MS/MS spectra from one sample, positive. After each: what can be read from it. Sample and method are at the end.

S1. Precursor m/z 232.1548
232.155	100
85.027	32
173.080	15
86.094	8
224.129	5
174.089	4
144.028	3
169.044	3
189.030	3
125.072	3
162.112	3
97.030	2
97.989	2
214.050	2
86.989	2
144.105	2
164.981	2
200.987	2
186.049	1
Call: Ion formula C11H22NO4+; adduct and structure open. (p = 0.98). RT = 0.7 min.
Peak formulas, by exact mass: 232.155 C11H22NO4+ precursor; 173.080 C8H13O4+; 162.112 C7H16NO3+; 85.027 C4H5O2+

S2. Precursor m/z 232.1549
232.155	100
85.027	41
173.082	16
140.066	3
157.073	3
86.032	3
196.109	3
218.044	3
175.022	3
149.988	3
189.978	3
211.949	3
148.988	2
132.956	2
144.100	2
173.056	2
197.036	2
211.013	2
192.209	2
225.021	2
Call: Level 3: CAR 4:0 | C11H21NO4 | [M+H]+. RT = 0.7 min.
Peak formulas, by exact mass: 232.155 C11H22NO4+ precursor; 85.027 C4H5O2+

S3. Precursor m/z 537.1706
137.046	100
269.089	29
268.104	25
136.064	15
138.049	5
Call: Ion formula C20H25N8O10+; adduct and structure open. Class: Purine nucleosides. (p = 0.91). RT = 0.8 min.
Ranked candidates for C10H12N4O5 [2M+H]+: Inosine, O=c1nc[nH]c2c1ncn2C1OC(CO)C(O)C1O, p=30%; other, p=70%
Peak formulas, by exact mass: 137.046 C5H5N4O+

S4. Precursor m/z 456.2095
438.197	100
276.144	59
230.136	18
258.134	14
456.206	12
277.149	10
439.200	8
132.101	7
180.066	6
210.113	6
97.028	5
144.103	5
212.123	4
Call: Ion C18H34NO12+, likely [M+H]+ of C18H33NO12; structure open. (p = 0.93). RT = 0.8 min.
Ranked candidates for C18H33NO12 [M+H]+: CC(C)CC(NCC1(O)OCC(O)C(OC2OC(CO)C(O)C(O)C2O)C1O)C(=O)O, p=30%; CC(C)CC(NCC1(O)OC(CO)C(OC2OC(CO)C(O)C(O)C2O)C1O)C(=O)O, p=20%; other, p=50%
Peak formulas, by exact mass: 456.206 C18H34NO12+ precursor; 438.197 C18H32NO11+; 276.144 C12H22NO6+; 258.134 C12H20NO5+; 210.113 C11H16NO3+; 180.066 C9H10NO3+; 144.103 C7H14NO2+; 132.101 C6H14NO2+; 97.028 C5H5O2+

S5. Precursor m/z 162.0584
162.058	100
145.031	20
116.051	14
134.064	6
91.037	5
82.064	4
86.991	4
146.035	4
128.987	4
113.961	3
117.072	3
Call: Ion C6H12NO2S+, likely [M+H]+ of C6H11NO2S; structure open. (p = 0.95). RT = 0.8 min.
Ranked candidates for C6H11NO2S [M+H]+: NC1(C(=O)O)CCSCC1, p=39%; CC1(C)NC(C(=O)O)CS1, p=9%; S-allyl-L-cysteine, C=CCSCC(N)C(=O)O, p=4%; other, p=48%
Peak formulas, by exact mass: 162.058 C6H12NO2S+ precursor; 145.031 C6H9O2S+; 134.064 C5H12NOS+; 86.991 C3H3OS+; 82.064 C5H8N+

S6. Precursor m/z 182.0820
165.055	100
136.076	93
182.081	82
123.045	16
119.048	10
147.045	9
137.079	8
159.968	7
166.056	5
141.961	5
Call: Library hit: Tyrosine; C9H11NO3; [M+H]+; c1cc(CC(N)C(=O)O)ccc1O. (Organic acids and derivatives / Carboxylic acids and derivatives). RT = 0.6 min.
Peak formulas, by exact mass: 182.081 C9H12NO3+ precursor; 165.055 C9H9O3+; 147.045 C9H7O2+; 136.076 C8H10NO+

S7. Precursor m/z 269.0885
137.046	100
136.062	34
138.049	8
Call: C10H12N4O5, seen as [M+H]+; assigned to Inosine, O=c1nc[nH]c2c1ncn2C1OC(CO)C(O)C1O. Class: Purine nucleosides. (p = 0.91). RT = 0.8 min.
Ranked candidates for C10H12N4O5 [M+H]+: Inosine, O=c1nc[nH]c2c1ncn2C1OC(CO)C(O)C1O, p=91%; other, p=9%
Peak formulas, by exact mass: 137.046 C5H5N4O+

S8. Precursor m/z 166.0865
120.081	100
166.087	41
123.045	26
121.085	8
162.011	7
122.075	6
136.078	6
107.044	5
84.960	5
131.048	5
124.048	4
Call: Ion C9H12NO2+, likely [M+H]+ of C9H11NO2; structure open. (p = 0.92). RT = 0.6 min.
Ranked candidates for C9H11NO2 [M+H]+: Phenylalanine, NC(Cc1ccccc1)C(=O)O, p=33%; 2,3,5,6-tetrahydro-1H-indole-2-carboxylic acid, O=C(O)C1CC2=CCCC=C2N1, p=9%; other, p=58%
Peak formulas, by exact mass: 166.087 C9H12NO2+ precursor; 131.048 C9H7O+; 123.045 C7H7O2+; 120.081 C8H10N+

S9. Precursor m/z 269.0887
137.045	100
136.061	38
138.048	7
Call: C10H12N4O5, seen as [M+H]+; assigned to Inosine, O=c1nc[nH]c2c1ncn2C1OC(CO)C(O)C1O. Class: Purine nucleosides. (p = 0.91). RT = 0.7 min.
Ranked candidates for C10H12N4O5 [M+H]+: Inosine, O=c1nc[nH]c2c1ncn2C1OC(CO)C(O)C1O, p=91%; other, p=9%
Peak formulas, by exact mass: 137.045 C5H5N4O+; 136.061 C4H10NO4+

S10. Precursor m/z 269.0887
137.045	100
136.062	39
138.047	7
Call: C10H12N4O5, seen as [M+H]+; assigned to Inosine, O=c1nc[nH]c2c1ncn2C1OC(CO)C(O)C1O. (p = 0.91). RT = 0.7 min.
Ranked candidates for C10H12N4O5 [M+H]+: Inosine, O=c1nc[nH]c2c1ncn2C1OC(CO)C(O)C1O, p=91%; other, p=9%
Peak formulas, by exact mass: 137.045 C5H5N4O+

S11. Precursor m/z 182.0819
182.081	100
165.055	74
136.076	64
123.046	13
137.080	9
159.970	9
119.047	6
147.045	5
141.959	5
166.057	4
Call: C9H11NO3, seen as [M+H]+. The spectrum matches Tyrosine, NC(Cc1ccc(O)cc1)C(=O)O (MSI level 2). RT = 0.6 min.
Peak formulas, by exact mass: 182.081 C9H12NO3+ precursor; 165.055 C9H9O3+; 147.045 C9H7O2+; 136.076 C8H10NO+

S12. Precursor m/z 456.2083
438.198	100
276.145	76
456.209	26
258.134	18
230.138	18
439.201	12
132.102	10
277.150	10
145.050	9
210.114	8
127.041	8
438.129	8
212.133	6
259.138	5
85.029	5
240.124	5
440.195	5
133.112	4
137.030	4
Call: Ion C18H34NO12+, likely [M+H]+ of C18H33NO12; structure open. (p = 0.94). RT = 0.8 min.
Ranked candidates for C18H33NO12 [M+H]+: CC(C)CC(NCC1(O)OCC(O)C(OC2OC(CO)C(O)C(O)C2O)C1O)C(=O)O, p=30%; CC(C)CC(NCC1(O)OC(CO)C(OC2OC(CO)C(O)C(O)C2O)C1O)C(=O)O, p=20%; other, p=50%
Peak formulas, by exact mass: 456.209 C18H34NO12+ precursor; 438.198 C18H32NO11+; 276.145 C12H22NO6+; 258.134 C12H20NO5+; 240.124 C12H18NO4+; 230.138 C11H20NO4+; 210.114 C11H16NO3+; 145.050 C6H9O4+; 132.102 C6H14NO2+; 85.029 C4H5O2+

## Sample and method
Organism or sample type: Mus musculus
Mass spectrometer: Bruker impact HD (Q-TOF)
Sample metadata: material: fetal liver; time: embryonic day 17.5
Data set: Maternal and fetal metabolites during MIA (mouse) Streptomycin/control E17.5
